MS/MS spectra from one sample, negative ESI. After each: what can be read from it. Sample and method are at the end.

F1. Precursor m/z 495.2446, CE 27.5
59.013   18; 71.012   7; 73.028   3; 85.028   2; 89.023   5; 101.023   5; 113.023   3; 183.138   9; 195.139   8 C12H19O2-; 213.149   100 C12H21O3-; 214.152   7; 241.098   3; 253.093   31 C9H17O8-; 257.129   6
Result: Composition C22H39O12-; not identified further.

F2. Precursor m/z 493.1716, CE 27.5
59.012   50; 71.013   16; 89.023   12; 101.023   12; 137.023   17; 151.039   17 C8H7O3-; 176.047   18 C10H8O3-•; 177.055   33 C10H9O3-; 191.071   12 C11H11O3-; 303.088   22 C16H15O6- (loss of C8H14O5); 343.119   13 C19H19O6- (loss of C5H10O5); 373.165   33; 421.187   100 C22H29O8- (loss of C2O3); 433.242   11
Result: Composition C24H29O11-; not identified further.

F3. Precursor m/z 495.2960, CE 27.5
59.012   11; 83.049   10; 125.096   21; 171.102   28; 211.133   16; 233.154   82 C15H21O2-; 249.149   32 C15H21O3-; 385.238   26 C24H33O4- (loss of C3H10O4); 403.249   73 C24H35O5- (loss of C3H8O3); 404.252   10; 421.259   65 C24H37O6- (loss of C3H6O2); 477.286   96 C27H41O7- (loss of H2O); 478.288   14; 495.296   100 precursor
Result: Composition C27H43O8-; not identified further.

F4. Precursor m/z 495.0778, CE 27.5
59.013   27; 151.003   33; 178.998   41; 203.034   19; 215.034   18 C12H7O4-; 231.029   18 C12H7O5-; 232.037   22 C12H8O5-•; 243.029   25; 271.024   54; 287.019   63; 299.020   54; 315.015   100; 332.017   23; 495.078   69 precursor
Result: Likely formula C21H20O14 ([M-H]-, ion C21H19O14-).

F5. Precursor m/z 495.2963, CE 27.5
59.013   13; 83.049   10; 125.096   13; 171.102   62; 205.159   11 C14H21O-; 211.133   8 C12H19O3-; 233.154   36 C15H21O2-; 249.149   32 C15H21O3-; 385.238   15 C24H33O4- (loss of C3H10O4); 403.249   55 C24H35O5- (loss of C3H8O3); 421.259   89 C24H37O6- (loss of C3H6O2); 422.264   12; 477.286   23 C27H41O7- (loss of H2O); 495.296   100 precursor
Result: Composition C27H43O8-; not identified further.

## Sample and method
Source given for the study: Hemerocallis fulva
Acquired on: Q Exactive
Dataset: Reference metabolome of Hemerocallis fulva, several tissues, redundant spectra removed
